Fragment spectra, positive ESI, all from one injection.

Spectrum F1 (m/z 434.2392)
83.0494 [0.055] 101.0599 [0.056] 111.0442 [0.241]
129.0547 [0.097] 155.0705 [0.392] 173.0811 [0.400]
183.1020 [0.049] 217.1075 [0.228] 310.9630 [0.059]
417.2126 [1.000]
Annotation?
C20H36NO9+; most likely C20H32O9 as [M+NH4]+. No structure assigned. Retention 529 s.
Assigned peaks: 417.2126 = C20H33O9+ (loss of NH3) | 217.1075 = C10H17O5+ | 183.1020 = C10H15O3+ | 173.0811 = C8H13O4+ | 155.0705 = C8H11O3+ | 129.0547 = C6H9O3+ | 111.0442 = C6H7O2+ | 101.0599 = C5H9O2+ | 83.0494 = C5H7O+
Structure candidates for C20H32O9 [M+NH4]+, most likely first: O=C1CCCCC(=O)OCCOCCOC(=O)CCCCC(=O)OCCCCO1 (in silico) (0.15) | other (0.85)

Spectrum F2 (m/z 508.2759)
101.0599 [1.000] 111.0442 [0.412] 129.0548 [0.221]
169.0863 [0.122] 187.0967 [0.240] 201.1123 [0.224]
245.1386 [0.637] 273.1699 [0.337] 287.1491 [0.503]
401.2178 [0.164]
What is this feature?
Composition C23H42NO11+; not identified further. Retention 535 s.
Assigned peaks: 401.2178 = C20H33O8+ | 287.1491 = C14H23O6+ | 273.1699 = C14H25O5+ | 245.1386 = C12H21O5+ | 201.1123 = C10H17O4+ | 187.0967 = C9H15O4+ | 169.0863 = C9H13O3+ | 129.0548 = C6H9O3+ | 111.0442 = C6H7O2+ | 101.0599 = C5H9O2+

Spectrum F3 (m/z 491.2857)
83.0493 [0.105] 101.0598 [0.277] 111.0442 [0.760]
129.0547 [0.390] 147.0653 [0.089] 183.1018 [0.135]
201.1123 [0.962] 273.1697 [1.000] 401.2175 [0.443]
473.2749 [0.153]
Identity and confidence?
Composition C24H43O10+; not identified further. Likely class: Carboxylic acids and derivatives. Retention 524 s.
Assigned peaks: 473.2749 = C24H41O9+ (loss of H2O) | 401.2175 = C20H33O8+ (loss of C4H10O2) | 273.1697 = C14H25O5+ | 201.1123 = C10H17O4+ | 183.1018 = C10H15O3+ | 147.0653 = C6H11O4+ | 129.0547 = C6H9O3+ | 111.0442 = C6H7O2+ | 101.0598 = C5H9O2+ | 83.0493 = C5H7O+

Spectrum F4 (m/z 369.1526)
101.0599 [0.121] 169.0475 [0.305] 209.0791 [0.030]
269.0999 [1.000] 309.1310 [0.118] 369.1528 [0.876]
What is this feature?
C16H26NaO8+; most likely C16H26O8 as [M+Na]+. No structure assigned. Likely class: Carboxylic acids and derivatives. Retention 519 s.
Assigned peaks: 369.1528 = precursor | 309.1310 = C14H22NaO6+ (loss of C2H4O2) | 269.0999 = C11H18NaO6+ | 169.0475 = C6H10NaO4+ | 101.0599 = C5H9O2+
Structure candidates for C16H26O8 [M+Na]+, most likely first: CC(=O)OCC(C)OC(=O)CCCCC(=O)OC(C)COC(C)=O (in silico) (0.07) | CC(=O)OC(C)COC(=O)CCCCC(=O)OCC(C)OC(C)=O (in silico) (0.05) | other (0.88)

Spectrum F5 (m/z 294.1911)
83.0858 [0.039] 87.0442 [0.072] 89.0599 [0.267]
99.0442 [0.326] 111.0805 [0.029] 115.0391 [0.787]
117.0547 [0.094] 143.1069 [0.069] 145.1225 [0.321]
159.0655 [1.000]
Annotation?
C13H28NO6+; most likely C13H24O6 as [M+NH4]+. No structure assigned. Likely class: Carboxylic acids and derivatives. Retention 491 s.
Assigned peaks: 159.0655 = C7H11O4+ | 145.1225 = C8H17O2+ | 143.1069 = C8H15O2+ | 117.0547 = C5H9O3+ | 115.0391 = C5H7O3+ | 99.0442 = C5H7O2+ | 89.0599 = C4H9O2+ | 87.0442 = C4H7O2+
Structure candidates for C13H24O6 [M+NH4]+, most likely first: 2-(2-butoxyethoxy)ethyl 2-acetyloxypropanoate, CCCCOCCOCCOC(=O)C(C)OC(C)=O (0.13) | other (0.87)

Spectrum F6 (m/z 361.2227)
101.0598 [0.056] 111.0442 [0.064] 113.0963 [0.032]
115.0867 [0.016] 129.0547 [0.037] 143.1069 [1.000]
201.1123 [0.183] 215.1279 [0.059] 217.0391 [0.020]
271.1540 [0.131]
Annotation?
C18H33O7+; most likely C18H32O7 as [M+H]+. No structure assigned. Retention 503 s.
Assigned peaks: 271.1540 = C14H23O5+ (loss of C4H10O2) | 215.1279 = C11H19O4+ | 201.1123 = C10H17O4+ | 143.1069 = C8H15O2+ | 111.0442 = C6H7O2+ | 101.0598 = C5H9O2+

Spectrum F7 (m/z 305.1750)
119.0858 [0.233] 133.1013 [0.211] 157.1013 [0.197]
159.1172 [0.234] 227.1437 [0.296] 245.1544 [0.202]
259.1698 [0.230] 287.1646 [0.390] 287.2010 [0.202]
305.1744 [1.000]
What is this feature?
Composition C18H25O4+; not identified further. Retention 500 s.
Assigned peaks: 305.1744 = precursor | 287.1646 = C18H23O3+ (loss of H2O) | 259.1698 = C17H23O2+ (loss of CH2O2) | 245.1544 = C16H21O2+ (loss of C2H4O2) | 227.1437 = C16H19O+ (loss of C2H6O3) | 159.1172 = C12H15+ | 157.1013 = C12H13+ | 133.1013 = C10H13+ | 119.0858 = C9H11+

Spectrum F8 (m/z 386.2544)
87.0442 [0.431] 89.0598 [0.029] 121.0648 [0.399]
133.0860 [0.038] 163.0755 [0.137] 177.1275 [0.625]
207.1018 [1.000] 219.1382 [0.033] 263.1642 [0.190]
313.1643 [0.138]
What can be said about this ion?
Composition C20H36NO6+; not identified further. Likely class: Benzene and substituted derivatives. Retention 527 s.
Assigned peaks: 313.1643 = C16H25O6+ (loss of C4H11N) | 207.1018 = C12H15O3+ | 177.1275 = C12H17O+ | 163.0755 = C10H11O2+ | 121.0648 = C8H9O+ | 87.0442 = C4H7O2+

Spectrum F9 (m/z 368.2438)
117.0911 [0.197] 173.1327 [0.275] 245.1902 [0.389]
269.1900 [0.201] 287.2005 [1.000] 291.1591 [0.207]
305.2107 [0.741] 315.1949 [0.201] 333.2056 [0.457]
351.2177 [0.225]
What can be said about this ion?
C20H34NO5+; most likely C20H30O5 as [M+NH4]+. No structure assigned. Retention 515 s.
Assigned peaks: 351.2177 = C20H31O5+ (loss of NH3) | 333.2056 = C20H29O4+ (loss of H2O + NH3) | 315.1949 = C20H27O3+ (loss of 2 H2O + NH3) | 305.2107 = C19H29O3+ (loss of CH5NO2) | 291.1591 = C17H23O4+ (loss of C3H11NO) | 287.2005 = C19H27O2+ (loss of CH7NO3) | 269.1900 = C19H25O+ (loss of CH9NO4) | 245.1902 = C17H25O+ | 173.1327 = C13H17+ | 117.0911 = C6H13O2+

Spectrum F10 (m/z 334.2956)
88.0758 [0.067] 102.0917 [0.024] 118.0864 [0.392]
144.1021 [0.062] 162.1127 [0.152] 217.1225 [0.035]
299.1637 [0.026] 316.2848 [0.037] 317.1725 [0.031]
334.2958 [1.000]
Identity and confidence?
Composition C18H40NO4+; not identified further. Retention 532 s.
Assigned peaks: 334.2958 = precursor | 316.2848 = C18H38NO3+ (loss of H2O) | 162.1127 = C7H16NO3+ | 144.1021 = C7H14NO2+ | 118.0864 = C5H12NO2+ | 102.0917 = C5H12NO+ | 88.0758 = C4H10NO+

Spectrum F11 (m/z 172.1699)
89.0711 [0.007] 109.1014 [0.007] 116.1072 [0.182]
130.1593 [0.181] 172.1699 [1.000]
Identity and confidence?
C10H22NO+; most likely C10H21NO as [M+H]+. No structure assigned. Likely class: Carboxylic acids and derivatives. Retention 501 s.
Assigned peaks: 172.1699 = precursor | 130.1593 = C8H20N+ (loss of C2H2O) | 116.1072 = C6H14NO+ (loss of C4H8)
Structure candidates for C10H21NO [M+H]+, most likely first: N,N-Dibutylacetamide, CCCCN(CCCC)C(C)=O (0.17) | other (0.83)

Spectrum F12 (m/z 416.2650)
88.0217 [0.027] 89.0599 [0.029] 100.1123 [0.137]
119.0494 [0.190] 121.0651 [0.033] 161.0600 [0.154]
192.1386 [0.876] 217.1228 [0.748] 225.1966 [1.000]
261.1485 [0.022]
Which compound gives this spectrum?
Not annotated. Retention 508 s.

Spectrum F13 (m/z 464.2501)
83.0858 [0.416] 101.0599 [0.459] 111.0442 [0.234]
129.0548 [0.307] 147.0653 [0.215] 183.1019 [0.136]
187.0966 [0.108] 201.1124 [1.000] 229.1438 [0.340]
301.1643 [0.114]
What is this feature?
C21H38NO10+; most likely C21H34O10 as [M+NH4]+. No structure assigned. Likely class: Carboxylic acids and derivatives. Retention 531 s.
Assigned peaks: 301.1643 = C15H25O6+ | 229.1438 = C12H21O4+ | 201.1124 = C10H17O4+ | 187.0966 = C9H15O4+ | 183.1019 = C10H15O3+ | 147.0653 = C6H11O4+ | 129.0548 = C6H9O3+ | 111.0442 = C6H7O2+ | 101.0599 = C5H9O2+ | 83.0858 = C6H11+

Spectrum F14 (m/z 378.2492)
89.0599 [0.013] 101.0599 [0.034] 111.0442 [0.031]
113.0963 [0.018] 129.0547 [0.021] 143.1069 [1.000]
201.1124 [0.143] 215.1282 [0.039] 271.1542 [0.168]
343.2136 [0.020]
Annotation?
C18H36NO7+; most likely C18H32O7 as [M+NH4]+. No structure assigned. Retention 503 s.
Assigned peaks: 201.1124 = C10H17O4+ | 143.1069 = C8H15O2+

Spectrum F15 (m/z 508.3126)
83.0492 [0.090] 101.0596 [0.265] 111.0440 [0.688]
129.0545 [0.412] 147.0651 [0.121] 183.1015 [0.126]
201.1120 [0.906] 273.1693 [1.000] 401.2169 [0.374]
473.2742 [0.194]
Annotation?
C24H46NO10+; most likely C24H42O10 as [M+NH4]+. No structure assigned. Retention 522 s.
Assigned peaks: 473.2742 = C24H41O9+ (loss of H2O + NH3) | 273.1693 = C14H25O5+ | 201.1120 = C10H17O4+ | 183.1015 = C10H15O3+ | 147.0651 = C6H11O4+ | 129.0545 = C6H9O3+ | 111.0440 = C6H7O2+ | 101.0596 = C5H9O2+ | 83.0492 = C5H7O+
Structure candidates for C24H42O10 [M+NH4]+, most likely first: O=C(CCCCC(=O)OCCCCOC(=O)CCCCC(=O)OCCCCO)OCCCCO (0.40) | other (0.60)

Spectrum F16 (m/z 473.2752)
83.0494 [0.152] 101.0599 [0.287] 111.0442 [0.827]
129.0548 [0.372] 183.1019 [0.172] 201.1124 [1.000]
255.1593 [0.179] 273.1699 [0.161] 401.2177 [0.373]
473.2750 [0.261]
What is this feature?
Composition C24H41O9+; not identified further. This ion alone may not settle the call. Possibly an in-source product of F15. Retention 522 s.
Assigned peaks: 473.2750 = precursor | 401.2177 = C20H33O8+ (loss of C4H8O) | 273.1699 = C14H25O5+ | 255.1593 = C14H23O4+ | 201.1124 = C10H17O4+ | 183.1019 = C10H15O3+ | 129.0548 = C6H9O3+ | 111.0442 = C6H7O2+ | 101.0599 = C5H9O2+ | 83.0494 = C5H7O+

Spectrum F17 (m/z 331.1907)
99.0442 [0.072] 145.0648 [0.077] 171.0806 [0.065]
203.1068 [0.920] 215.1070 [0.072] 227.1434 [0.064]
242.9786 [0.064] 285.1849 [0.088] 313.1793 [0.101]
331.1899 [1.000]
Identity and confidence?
Composition C20H27O4+; not identified further. Likely class: Prenol lipids. Retention 483 s.
Assigned peaks: 331.1899 = precursor | 313.1793 = C20H25O3+ (loss of H2O) | 285.1849 = C19H25O2+ (loss of CH2O2) | 227.1434 = C16H19O+ | 215.1070 = C14H15O2+ | 203.1068 = C13H15O2+ | 171.0806 = C12H11O+ | 145.0648 = C10H9O+ | 99.0442 = C5H7O2+

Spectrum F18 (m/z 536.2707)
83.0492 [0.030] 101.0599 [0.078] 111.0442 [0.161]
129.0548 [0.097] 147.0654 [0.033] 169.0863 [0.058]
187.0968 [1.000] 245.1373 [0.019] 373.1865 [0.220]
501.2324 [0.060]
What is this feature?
C24H42NO12+; most likely C24H38O12 as [M+NH4]+. No structure assigned. Likely class: Carboxylic acids and derivatives. Retention 493 s.
Assigned peaks: 501.2324 = C24H37O11+ (loss of H2O + NH3) | 373.1865 = C18H29O8+ | 187.0968 = C9H15O4+ | 169.0863 = C9H13O3+ | 129.0548 = C6H9O3+ | 111.0442 = C6H7O2+ | 101.0599 = C5H9O2+

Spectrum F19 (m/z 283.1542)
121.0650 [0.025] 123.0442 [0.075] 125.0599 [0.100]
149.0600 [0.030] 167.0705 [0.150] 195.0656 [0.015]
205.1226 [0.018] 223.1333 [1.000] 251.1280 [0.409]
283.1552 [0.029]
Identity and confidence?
Composition C15H23O5+; not identified further. Retention 516 s.
Assigned peaks: 283.1552 = precursor | 251.1280 = C14H19O4+ (loss of CH4O) | 223.1333 = C13H19O3+ (loss of C2H4O2) | 167.0705 = C9H11O3+ | 125.0599 = C7H9O2+ | 123.0442 = C7H7O2+

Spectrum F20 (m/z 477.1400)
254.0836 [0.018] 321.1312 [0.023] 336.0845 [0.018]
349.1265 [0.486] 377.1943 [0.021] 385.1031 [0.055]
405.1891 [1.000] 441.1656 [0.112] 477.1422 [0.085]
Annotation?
No annotation. Retention 518 s.

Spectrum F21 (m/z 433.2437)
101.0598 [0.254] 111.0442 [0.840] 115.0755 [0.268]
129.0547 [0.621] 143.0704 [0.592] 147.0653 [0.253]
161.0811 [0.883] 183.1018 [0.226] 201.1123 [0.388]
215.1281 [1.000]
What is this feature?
C21H37O9+; most likely C21H36O9 as [M+H]+. No structure assigned. Retention 526 s.
Assigned peaks: 215.1281 = C11H19O4+ | 201.1123 = C10H17O4+ | 183.1018 = C10H15O3+ | 161.0811 = C7H13O4+ | 147.0653 = C6H11O4+ | 143.0704 = C7H11O3+ | 129.0547 = C6H9O3+ | 115.0755 = C6H11O2+ | 111.0442 = C6H7O2+ | 101.0598 = C5H9O2+

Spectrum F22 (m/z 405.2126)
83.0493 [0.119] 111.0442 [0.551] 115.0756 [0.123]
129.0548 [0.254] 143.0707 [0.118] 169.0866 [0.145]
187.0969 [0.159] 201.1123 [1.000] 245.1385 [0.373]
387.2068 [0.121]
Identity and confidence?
C19H33O9+; most likely C19H32O9 as [M+H]+. No structure assigned. Retention 493 s.
Assigned peaks: 245.1385 = C12H21O5+ | 201.1123 = C10H17O4+ | 187.0969 = C9H15O4+ | 169.0866 = C9H13O3+ | 143.0707 = C7H11O3+ | 129.0548 = C6H9O3+ | 115.0756 = C6H11O2+ | 111.0442 = C6H7O2+ | 83.0493 = C5H7O+

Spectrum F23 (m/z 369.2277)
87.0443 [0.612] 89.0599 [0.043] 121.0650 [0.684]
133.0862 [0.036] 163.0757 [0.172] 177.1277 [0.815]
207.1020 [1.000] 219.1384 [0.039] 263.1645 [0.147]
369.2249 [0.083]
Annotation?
Composition C20H33O6+; not identified further. Likely class: Benzene and substituted derivatives. Retention 529 s.
Assigned peaks: 369.2249 = precursor | 263.1645 = C16H23O3+ | 207.1020 = C12H15O3+ | 177.1277 = C12H17O+ | 163.0757 = C10H11O2+ | 121.0650 = C8H9O+ | 89.0599 = C4H9O2+ | 87.0443 = C4H7O2+

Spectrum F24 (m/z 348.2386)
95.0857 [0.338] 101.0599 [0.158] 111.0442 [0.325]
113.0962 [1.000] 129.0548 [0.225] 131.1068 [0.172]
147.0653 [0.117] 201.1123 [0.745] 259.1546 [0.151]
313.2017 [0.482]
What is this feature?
C17H34NO6+; most likely C17H30O6 as [M+NH4]+. No structure assigned. Retention 499 s.
Assigned peaks: 313.2017 = C17H29O5+ (loss of H2O + NH3) | 259.1546 = C13H23O5+ (loss of C4H11NO) | 201.1123 = C10H17O4+ | 147.0653 = C6H11O4+ | 131.1068 = C7H15O2+ | 129.0548 = C6H9O3+ | 113.0962 = C7H13O+ | 111.0442 = C6H7O2+ | 101.0599 = C5H9O2+ | 95.0857 = C7H11+

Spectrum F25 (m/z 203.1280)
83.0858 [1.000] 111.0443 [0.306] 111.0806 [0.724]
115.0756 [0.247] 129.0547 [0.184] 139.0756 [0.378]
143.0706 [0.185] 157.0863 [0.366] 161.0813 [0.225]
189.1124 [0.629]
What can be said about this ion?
C10H19O4+; most likely C10H18O4 as [M+H]+. No structure assigned. Likely class: Fatty Acyls. Retention 494 s.
Assigned peaks: 189.1124 = C9H17O4+ (loss of CH2) | 161.0813 = C7H13O4+ (loss of C3H6) | 157.0863 = C8H13O3+ (loss of C2H6O) | 143.0706 = C7H11O3+ (loss of C3H8O) | 139.0756 = C8H11O2+ (loss of C2H8O2) | 129.0547 = C6H9O3+ (loss of C4H10O) | 115.0756 = C6H11O2+ (loss of C4H8O2) | 111.0806 = C7H11O+ (loss of C3H8O3) | 111.0443 = C6H7O2+ (loss of C4H12O2) | 83.0858 = C6H11+
Structure candidates for C10H18O4 [M+H]+, most likely first: 8-ethoxy-8-oxooctanoic acid, CCOC(=O)CCCCCCC(=O)O (0.18) | Dimethyl suberate, COC(=O)CCCCCCC(=O)OC (0.13) | Sebacic acid, O=C(O)CCCCCCCCC(=O)O (0.09) | COC(=O)CCCCCCCC(=O)O (0.08) | other (0.52)

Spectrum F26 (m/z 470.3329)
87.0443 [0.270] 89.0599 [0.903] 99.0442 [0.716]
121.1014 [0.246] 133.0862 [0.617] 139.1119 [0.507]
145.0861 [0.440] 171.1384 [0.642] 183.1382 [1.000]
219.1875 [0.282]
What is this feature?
C22H48NO9+; most likely C22H44O9 as [M+NH4]+. No structure assigned. Likely class: Fatty Acyls. Retention 510 s.
Assigned peaks: 183.1382 = C11H19O2+ | 171.1384 = C10H19O2+ | 145.0861 = C7H13O3+ | 139.1119 = C9H15O+ | 133.0862 = C6H13O3+ | 121.1014 = C9H13+ | 99.0442 = C5H7O2+ | 89.0599 = C4H9O2+ | 87.0443 = C4H7O2+

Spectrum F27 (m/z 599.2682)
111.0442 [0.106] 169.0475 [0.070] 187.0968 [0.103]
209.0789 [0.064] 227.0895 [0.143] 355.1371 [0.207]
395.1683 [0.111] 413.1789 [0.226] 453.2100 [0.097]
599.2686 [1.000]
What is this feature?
C27H44NaO13+; most likely C27H44O13 as [M+Na]+. No structure assigned. Likely class: Carboxylic acids and derivatives. Retention 519 s.
Assigned peaks: 599.2686 = precursor | 453.2100 = C21H34NaO9+ | 413.1789 = C18H30NaO9+ | 395.1683 = C18H28NaO8+ | 355.1371 = C15H24NaO8+ | 227.0895 = C9H16NaO5+ | 209.0789 = C9H14NaO4+ | 187.0968 = C9H15O4+ | 169.0475 = C6H10NaO4+ | 111.0442 = C6H7O2+

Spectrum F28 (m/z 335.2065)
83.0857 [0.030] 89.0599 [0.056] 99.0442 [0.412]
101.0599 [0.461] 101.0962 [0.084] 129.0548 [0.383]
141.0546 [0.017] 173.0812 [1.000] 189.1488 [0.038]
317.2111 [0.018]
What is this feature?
C16H31O7+; most likely C16H30O7 as [M+H]+. No structure assigned. Retention 524 s.
Assigned peaks: 173.0812 = C8H13O4+ | 129.0548 = C6H9O3+ | 101.0962 = C6H13O+ | 101.0599 = C5H9O2+ | 99.0442 = C5H7O2+ | 89.0599 = C4H9O2+
Structure candidates for C16H30O7 [M+H]+, most likely first: CCCCOCCOCCOCCOC(=O)CCCC(=O)OC (in silico) (0.15) | other (0.85)

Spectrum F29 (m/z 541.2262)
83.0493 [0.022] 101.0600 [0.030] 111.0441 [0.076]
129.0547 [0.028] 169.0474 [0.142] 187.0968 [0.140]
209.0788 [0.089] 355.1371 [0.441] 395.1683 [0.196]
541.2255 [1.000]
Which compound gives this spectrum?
C24H38NaO12+; most likely C24H38O12 as [M+Na]+. No structure assigned. Likely class: Carboxylic acids and derivatives. Retention 493 s.
Assigned peaks: 541.2255 = precursor | 395.1683 = C18H28NaO8+ | 355.1371 = C15H24NaO8+ | 209.0788 = C9H14NaO4+ | 187.0968 = C9H15O4+ | 169.0474 = C6H10NaO4+ | 129.0547 = C6H9O3+ | 111.0441 = C6H7O2+ | 101.0600 = C5H9O2+ | 83.0493 = C5H7O+

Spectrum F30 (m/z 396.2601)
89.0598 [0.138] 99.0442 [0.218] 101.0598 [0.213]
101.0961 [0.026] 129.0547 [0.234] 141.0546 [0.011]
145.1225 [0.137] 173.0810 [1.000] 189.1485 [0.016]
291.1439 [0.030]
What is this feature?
C18H38NO8+; most likely C18H34O8 as [M+NH4]+. No structure assigned. Retention 521 s.
Assigned peaks: 173.0810 = C8H13O4+ | 145.1225 = C8H17O2+ | 129.0547 = C6H9O3+ | 101.0598 = C5H9O2+ | 99.0442 = C5H7O2+ | 89.0598 = C4H9O2+
Structure candidates for C18H34O8 [M+NH4]+, most likely first: CCCCOCCOCCOCCOCCOC(=O)CCCC(=O)OC (in silico) (0.19) | other (0.81)

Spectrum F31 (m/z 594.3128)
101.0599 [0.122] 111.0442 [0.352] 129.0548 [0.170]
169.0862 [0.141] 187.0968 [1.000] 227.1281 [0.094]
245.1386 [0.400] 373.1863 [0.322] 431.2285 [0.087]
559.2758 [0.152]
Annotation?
C27H48NO13+; most likely C27H44O13 as [M+NH4]+. No structure assigned. Likely class: Carboxylic acids and derivatives. Retention 518 s.
Assigned peaks: 559.2758 = C27H43O12+ (loss of H2O + NH3) | 431.2285 = C21H35O9+ | 373.1863 = C18H29O8+ | 245.1386 = C12H21O5+ | 227.1281 = C12H19O4+ | 187.0968 = C9H15O4+ | 169.0862 = C9H13O3+ | 129.0548 = C6H9O3+ | 111.0442 = C6H7O2+ | 101.0599 = C5H9O2+

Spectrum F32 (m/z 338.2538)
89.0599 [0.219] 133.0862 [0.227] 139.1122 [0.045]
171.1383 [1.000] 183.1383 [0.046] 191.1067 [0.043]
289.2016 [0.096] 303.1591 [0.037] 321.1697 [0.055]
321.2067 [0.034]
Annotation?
C16H36NO6+; most likely C16H32O6 as [M+NH4]+. No structure assigned. Likely class: Fatty Acyls. Retention 527 s.
Assigned peaks: 289.2016 = C15H29O5+ (loss of CH7NO) | 183.1383 = C11H19O2+ | 171.1383 = C10H19O2+ | 139.1122 = C9H15O+ | 133.0862 = C6H13O3+ | 89.0599 = C4H9O2+

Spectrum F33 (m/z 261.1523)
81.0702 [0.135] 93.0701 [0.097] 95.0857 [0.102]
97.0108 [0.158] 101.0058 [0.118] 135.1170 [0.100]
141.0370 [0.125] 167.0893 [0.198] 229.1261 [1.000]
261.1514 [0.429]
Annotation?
Composition C13H25O3S+; not identified further. Retention 479 s.
Assigned peaks: 261.1514 = precursor | 229.1261 = C12H21O2S+ (loss of CH4O) | 167.0893 = C10H15S+ (loss of C3H10O3) | 141.0370 = C7H9OS+ | 135.1170 = C10H15+ | 101.0058 = C4H5OS+ | 97.0108 = C5H5S+ | 95.0857 = C7H11+ | 93.0701 = C7H9+ | 81.0702 = C6H9+

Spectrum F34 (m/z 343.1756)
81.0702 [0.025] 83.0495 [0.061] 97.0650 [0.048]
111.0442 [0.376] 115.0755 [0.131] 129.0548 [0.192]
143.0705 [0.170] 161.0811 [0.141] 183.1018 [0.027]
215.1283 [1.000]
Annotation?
Composition C17H27O7+; not identified further. Retention 488 s.
Assigned peaks: 215.1283 = C11H19O4+ | 161.0811 = C7H13O4+ | 143.0705 = C7H11O3+ | 129.0548 = C6H9O3+ | 115.0755 = C6H11O2+ | 111.0442 = C6H7O2+ | 97.0650 = C6H9O+ | 83.0495 = C5H7O+

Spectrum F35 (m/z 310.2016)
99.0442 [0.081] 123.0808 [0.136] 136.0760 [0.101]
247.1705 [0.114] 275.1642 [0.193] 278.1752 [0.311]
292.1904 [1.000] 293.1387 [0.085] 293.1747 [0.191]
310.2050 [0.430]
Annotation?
Composition C17H28NO4+; not identified further. Retention 498 s.
Assigned peaks: 310.2050 = precursor | 293.1747 = C17H25O4+ (loss of NH3) | 292.1904 = C17H26NO3+ (loss of H2O) | 278.1752 = C16H24NO3+ (loss of CH4O) | 275.1642 = C17H23O3+ (loss of H2O + NH3) | 247.1705 = C16H23O2+ (loss of CH5NO2) | 136.0760 = C8H10NO+ | 123.0808 = C8H11O+ | 99.0442 = C5H7O2+

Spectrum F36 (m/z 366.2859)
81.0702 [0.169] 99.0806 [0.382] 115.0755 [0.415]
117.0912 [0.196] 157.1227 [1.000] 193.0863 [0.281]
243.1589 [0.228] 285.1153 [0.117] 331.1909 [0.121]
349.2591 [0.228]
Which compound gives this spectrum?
C18H40NO6+; most likely C18H36O6 as [M+NH4]+. No structure assigned. Retention 500 s.
Assigned peaks: 349.2591 = C18H37O6+ (loss of NH3) | 157.1227 = C9H17O2+ | 117.0912 = C6H13O2+ | 115.0755 = C6H11O2+ | 99.0806 = C6H11O+ | 81.0702 = C6H9+

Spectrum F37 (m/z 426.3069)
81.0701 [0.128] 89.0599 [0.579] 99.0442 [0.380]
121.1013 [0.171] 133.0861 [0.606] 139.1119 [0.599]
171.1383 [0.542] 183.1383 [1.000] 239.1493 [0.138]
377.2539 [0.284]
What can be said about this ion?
C20H44NO8+; most likely C20H40O8 as [M+NH4]+. No structure assigned. Retention 505 s.
Assigned peaks: 377.2539 = C19H37O7+ (loss of CH7NO) | 239.1493 = C10H23O6+ | 183.1383 = C11H19O2+ | 171.1383 = C10H19O2+ | 139.1119 = C9H15O+ | 133.0861 = C6H13O3+ | 121.1013 = C9H13+ | 99.0442 = C5H7O2+ | 89.0599 = C4H9O2+ | 81.0701 = C6H9+
Structure candidates for C20H40O8 [M+NH4]+, most likely first: COC(=O)CCCCCCCCOCCOCCOCCOCCOCCO (in silico) (0.13) | other (0.87)

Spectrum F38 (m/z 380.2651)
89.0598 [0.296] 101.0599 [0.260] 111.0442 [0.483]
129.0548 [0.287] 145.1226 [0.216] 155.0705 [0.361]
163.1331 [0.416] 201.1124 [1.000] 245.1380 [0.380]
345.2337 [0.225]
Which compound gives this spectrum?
C18H38NO7+; most likely C18H34O7 as [M+NH4]+. No structure assigned. Retention 530 s.
Assigned peaks: 201.1124 = C10H17O4+ | 163.1331 = C8H19O3+ | 155.0705 = C8H11O3+ | 145.1226 = C8H17O2+ | 129.0548 = C6H9O3+ | 111.0442 = C6H7O2+ | 101.0599 = C5H9O2+ | 89.0598 = C4H9O2+

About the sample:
Source given for the study: environmental samples
Acquired on: Q Exactive
Material: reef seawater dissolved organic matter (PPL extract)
Extract: solid-phase extraction (PPL)
Setting: coral reef, Moorea
Study: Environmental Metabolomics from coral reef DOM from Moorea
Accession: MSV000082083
